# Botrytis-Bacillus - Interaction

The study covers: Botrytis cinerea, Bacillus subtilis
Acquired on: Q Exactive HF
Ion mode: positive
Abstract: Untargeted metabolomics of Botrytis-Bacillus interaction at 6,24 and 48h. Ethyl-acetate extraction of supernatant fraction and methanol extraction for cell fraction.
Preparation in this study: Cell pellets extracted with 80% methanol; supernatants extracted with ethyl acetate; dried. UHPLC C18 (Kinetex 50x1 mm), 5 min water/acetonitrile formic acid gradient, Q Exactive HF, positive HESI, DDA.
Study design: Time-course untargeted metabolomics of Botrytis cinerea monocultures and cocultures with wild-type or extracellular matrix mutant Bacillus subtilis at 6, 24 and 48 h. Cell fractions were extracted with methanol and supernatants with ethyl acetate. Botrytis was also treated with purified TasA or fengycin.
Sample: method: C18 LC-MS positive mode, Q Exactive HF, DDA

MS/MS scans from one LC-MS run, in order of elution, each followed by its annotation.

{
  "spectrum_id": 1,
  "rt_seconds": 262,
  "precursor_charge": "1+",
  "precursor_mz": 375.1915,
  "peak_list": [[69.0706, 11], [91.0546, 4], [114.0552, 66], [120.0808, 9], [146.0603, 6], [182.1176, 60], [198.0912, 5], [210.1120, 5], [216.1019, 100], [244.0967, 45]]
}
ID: Likely formula C20H26N2O5 ([M+H]+, ion C20H27N2O5+). Class: Carboxylic acids and derivatives.
Peak formulas, by exact mass: 69.0706 C5H9+; 91.0546 C7H7+; 114.0552 C5H8NO2+; 120.0808 C8H10N+; 146.0603 C9H8NO+; 182.1176 C10H16NO2+; 198.0912 C13H12NO+; 210.1120 C11H16NO3+; 216.1019 C13H14NO2+; 244.0967 C14H14NO3+

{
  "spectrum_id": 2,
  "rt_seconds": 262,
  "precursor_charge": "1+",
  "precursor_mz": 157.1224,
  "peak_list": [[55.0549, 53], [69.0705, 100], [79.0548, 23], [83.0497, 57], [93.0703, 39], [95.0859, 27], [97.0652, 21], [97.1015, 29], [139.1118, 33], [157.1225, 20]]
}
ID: Likely formula C9H16O2 ([M+H]+, ion C9H17O2+). Class: Lactones.
Peak formulas, by exact mass: 55.0549 C4H7+; 69.0705 C5H9+ loss of C4H8O2; 79.0548 C6H7+ loss of C3H10O2; 83.0497 C5H7O+ loss of C4H10O; 93.0703 C7H9+ loss of C2H8O2; 95.0859 C7H11+ loss of C2H6O2; 97.0652 C6H9O+ loss of C3H8O; 97.1015 C7H13+ loss of C2H4O2; 139.1118 C9H15O+ loss of H2O; 157.1225 C9H17O2+ precursor
Candidates for C9H16O2 [M+H]+, with the chance of each: Hept-trans-2-en-1-yl acetate, CCCCC=CCOC(C)=O (0.05); hex-2-en-1-yl propanoate, CCCC=CCOC(=O)CC (0.05); Delta-nonalactone, CCCCC1CCCC(=O)O1 (0.04); Allyl hexanoate, C=CCOC(=O)CCCCC (0.03); not listed (0.83)

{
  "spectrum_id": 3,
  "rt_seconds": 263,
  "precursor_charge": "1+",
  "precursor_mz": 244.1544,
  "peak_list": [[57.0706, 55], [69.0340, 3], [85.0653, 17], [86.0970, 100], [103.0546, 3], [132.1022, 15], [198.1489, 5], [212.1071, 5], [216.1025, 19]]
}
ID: Composition C12H22NO4+; not identified further. Class: Carboxylic acids and derivatives.
Peak formulas, by exact mass: 57.0706 C4H9+; 85.0653 C5H9O+; 86.0970 C5H12N+; 132.1022 C6H14NO2+; 198.1489 C11H20NO2+ loss of CH2O2

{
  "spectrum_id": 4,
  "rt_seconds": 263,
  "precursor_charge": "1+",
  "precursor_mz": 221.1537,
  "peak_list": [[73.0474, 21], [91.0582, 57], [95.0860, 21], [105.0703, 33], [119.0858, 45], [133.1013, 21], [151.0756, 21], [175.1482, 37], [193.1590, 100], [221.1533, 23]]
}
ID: Composition C14H21O2+; not identified further.
Peak formulas, by exact mass: 95.0860 C7H11+; 105.0703 C8H9+; 119.0858 C9H11+; 133.1013 C10H13+ loss of C4H8O2; 151.0756 C9H11O2+ loss of C5H10; 175.1482 C13H19+ loss of CH2O2; 193.1590 C13H21O+ loss of CO; 221.1533 C14H21O2+ precursor

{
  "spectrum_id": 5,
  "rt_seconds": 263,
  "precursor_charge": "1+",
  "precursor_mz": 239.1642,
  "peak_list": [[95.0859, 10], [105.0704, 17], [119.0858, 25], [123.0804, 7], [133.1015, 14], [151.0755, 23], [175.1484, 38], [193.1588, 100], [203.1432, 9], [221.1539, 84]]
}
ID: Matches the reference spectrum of 3,4-Dimethyl-5-pentyl-2-furanpropanoic acid. Formula C14H22O3, ion [M+H]+, structure CCCCCc1oc(CCC(=O)O)c(C)c1C. Class: Lipids and lipid-like molecules / Fatty Acyls.
Peak formulas, by exact mass: 95.0859 C7H11+; 105.0704 C8H9+; 119.0858 C9H11+; 123.0804 C8H11O+; 133.1015 C10H13+; 151.0755 C9H11O2+ loss of C5H12O; 175.1484 C13H19+ loss of CH2O2 + H2O; 193.1588 C13H21O+ loss of CH2O2; 203.1432 C14H19O+ loss of 2 H2O; 221.1539 C14H21O2+ loss of H2O

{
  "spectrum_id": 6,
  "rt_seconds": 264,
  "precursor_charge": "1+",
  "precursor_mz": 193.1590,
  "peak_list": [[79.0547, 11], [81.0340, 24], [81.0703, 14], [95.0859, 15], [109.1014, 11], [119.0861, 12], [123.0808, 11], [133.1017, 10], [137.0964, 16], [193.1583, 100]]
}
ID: Composition C13H21O+; not identified further.
Peak formulas, by exact mass: 79.0547 C6H7+; 81.0340 C5H5O+; 81.0703 C6H9+; 95.0859 C7H11+ loss of C6H10O; 109.1014 C8H13+ loss of C5H8O; 119.0861 C9H11+ loss of C4H10O; 123.0808 C8H11O+ loss of C5H10; 133.1017 C10H13+ loss of C3H8O; 137.0964 C9H13O+ loss of C4H8; 193.1583 C13H21O+ precursor

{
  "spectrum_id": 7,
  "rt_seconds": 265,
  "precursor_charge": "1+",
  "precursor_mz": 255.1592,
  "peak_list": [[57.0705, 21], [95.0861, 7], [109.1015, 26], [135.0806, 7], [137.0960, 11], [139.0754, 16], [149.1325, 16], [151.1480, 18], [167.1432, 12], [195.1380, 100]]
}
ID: Likely formula C14H22O4 ([M+H]+, ion C14H23O4+).
Peak formulas, by exact mass: 57.0705 C4H9+; 95.0861 C7H11+; 109.1015 C8H13+; 135.0806 C9H11O+; 137.0960 C9H13O+; 139.0754 C8H11O2+; 149.1325 C11H17+; 151.1480 C11H19+; 167.1432 C11H19O+ loss of C3H4O3; 195.1380 C12H19O2+ loss of C2H4O2

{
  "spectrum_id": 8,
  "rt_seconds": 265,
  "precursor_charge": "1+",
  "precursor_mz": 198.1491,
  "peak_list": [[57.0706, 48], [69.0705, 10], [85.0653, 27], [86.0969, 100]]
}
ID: Composition C11H20NO2+; not identified further. Class: Carboxylic acids and derivatives.
Peak formulas, by exact mass: 57.0706 C4H9+; 69.0705 C5H9+; 85.0653 C5H9O+; 86.0969 C5H12N+
